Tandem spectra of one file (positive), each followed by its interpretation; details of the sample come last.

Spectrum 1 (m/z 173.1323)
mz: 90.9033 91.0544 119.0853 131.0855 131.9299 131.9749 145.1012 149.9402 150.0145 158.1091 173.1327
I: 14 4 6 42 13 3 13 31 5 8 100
annotation: - [C7H7+] [C9H11+] [C10H11+] - - [C11H13+] - - [C12H14+•] [precursor]
Ion formula C13H17+; adduct and structure open. (p = 0.99). Observed at 298 s.
Possible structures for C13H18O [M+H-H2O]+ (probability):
4,6,7-trimethyl-1,2,3,4-tetrahydronaphthalen-1-ol, Cc1cc2c(cc1C)C(O)CCC2C 0.10
2,2,4,7-tetramethyl-1,3-dihydroinden-1-ol, Cc1ccc(C)c2c1CC(C)(C)C2O 0.04
none of these 0.86

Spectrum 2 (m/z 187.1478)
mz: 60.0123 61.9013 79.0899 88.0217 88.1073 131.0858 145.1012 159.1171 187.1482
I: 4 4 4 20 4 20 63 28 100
annotation: - - - - - [C10H11+] [C11H13+] [C12H15+] [precursor]
Ion formula C14H19+; adduct and structure open. (p = 1.00). Observed at 302 s.

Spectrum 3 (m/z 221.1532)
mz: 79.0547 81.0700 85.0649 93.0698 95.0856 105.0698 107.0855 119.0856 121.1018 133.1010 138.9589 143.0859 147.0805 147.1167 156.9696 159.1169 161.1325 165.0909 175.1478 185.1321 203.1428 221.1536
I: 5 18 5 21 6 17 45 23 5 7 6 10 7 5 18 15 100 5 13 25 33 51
annotation: [C6H7+] [C6H9+] [C5H9O+] [C7H9+] [C7H11+] [C8H9+] [C8H11+] [C9H11+] [C9H13+] [C10H13+] - [C11H11+] [C10H11O+] [C11H15+] - [C12H15+] [C12H17+] [C10H13O2+] [C13H19+] [C14H17+] [C14H19O+] [precursor]
C14H21O2+; most likely C14H20O2 as [M+H]+. No structure assigned. (p = 0.85). Observed at 306 s.

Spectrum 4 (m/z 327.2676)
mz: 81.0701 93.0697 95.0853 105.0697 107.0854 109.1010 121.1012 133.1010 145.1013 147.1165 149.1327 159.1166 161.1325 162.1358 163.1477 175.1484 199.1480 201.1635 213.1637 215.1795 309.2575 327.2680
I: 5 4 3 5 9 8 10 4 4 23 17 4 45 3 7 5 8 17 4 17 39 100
annotation: [C6H9+] [C7H9+] [C7H11+] [C8H9+] [C8H11+] [C8H13+] [C9H13+] [C10H13+] [C11H13+] [C11H15+] [C11H17+] [C12H15+] [C12H17+] - [C12H19+] [C13H19+] [C15H19+] [C15H21+] [C16H21+] [C16H23+] [C23H33+] [precursor]
Ion formula C23H35O+; adduct and structure open. Class: Steroids and steroid derivatives. (p = 1.00). Observed at 313 s.
Possible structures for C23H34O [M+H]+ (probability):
C=C1C=CCC23CCC4C(CCC5CC(O)CCC54C)C2CCC13 0.07
C#CC(C)C1CCC2C3CC=C4CC(O)CCC4(C)C3CCC12C 0.06
CC1CC(O)CC2CCC3=C4CCC5CCCCC5C4=CCC3C12 0.03
none of these 0.84

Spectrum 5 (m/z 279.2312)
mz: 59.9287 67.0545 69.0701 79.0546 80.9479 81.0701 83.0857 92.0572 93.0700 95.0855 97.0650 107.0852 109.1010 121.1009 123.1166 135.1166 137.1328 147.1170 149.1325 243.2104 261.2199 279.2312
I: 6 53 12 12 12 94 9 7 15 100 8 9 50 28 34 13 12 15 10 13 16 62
annotation: - [C5H7+] [C5H9+] [C6H7+] - [C6H9+] [C6H11+] - [C7H9+] [C7H11+] [C6H9O+] [C8H11+] [C8H13+] [C9H13+] [C9H15+] [C10H15+] [C10H17+] [C11H15+] [C11H17+] [C18H27+] [C18H29O+] [precursor]
Ion formula C18H31O2+; adduct and structure open. Class: Fatty Acyls. (p = 1.00). Observed at 317 s.

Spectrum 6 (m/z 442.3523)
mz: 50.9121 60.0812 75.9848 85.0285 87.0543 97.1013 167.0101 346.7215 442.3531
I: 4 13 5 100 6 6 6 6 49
annotation: - [C3H10N+] - [C4H5O2+] - [C7H13+] - - [precursor]
[M+H]+ of CAR 18:1;O, C25H47NO5 (rule-based lipid annotation). Observed at 319 s.

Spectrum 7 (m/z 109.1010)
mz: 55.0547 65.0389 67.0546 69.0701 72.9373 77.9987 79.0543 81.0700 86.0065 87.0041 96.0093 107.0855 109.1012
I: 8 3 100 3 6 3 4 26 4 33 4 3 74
annotation: [C4H7+] - [C5H7+] - - - [C6H7+] [C6H9+] - - - - [precursor]
Ion formula C8H13+; adduct and structure open. (p = 1.00). Observed at 319 s.

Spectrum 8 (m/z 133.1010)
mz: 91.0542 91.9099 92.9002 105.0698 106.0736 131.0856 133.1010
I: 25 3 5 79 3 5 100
annotation: [C7H7+] - - [C8H9+] - - [precursor]
Ion formula C10H13+; adduct and structure open. (p = 1.00). Observed at 321 s.

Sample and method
Organism: Mus musculus
Acquired on: Q Exactive
Study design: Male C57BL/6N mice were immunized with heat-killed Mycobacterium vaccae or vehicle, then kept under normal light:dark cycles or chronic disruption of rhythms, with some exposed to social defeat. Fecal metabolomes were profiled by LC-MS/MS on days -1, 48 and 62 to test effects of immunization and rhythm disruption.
Time: day -1
Strain: C57BL/6N
Latitude and longitude as deposited: 40.10 N, 107.25 W
Material: feces
Method: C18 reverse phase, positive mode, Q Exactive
Social defeat: SD
Treatment: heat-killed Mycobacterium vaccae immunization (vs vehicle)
Setting: chronic disruption of rhythms
Study: ONR Primary - Stool
MassIVE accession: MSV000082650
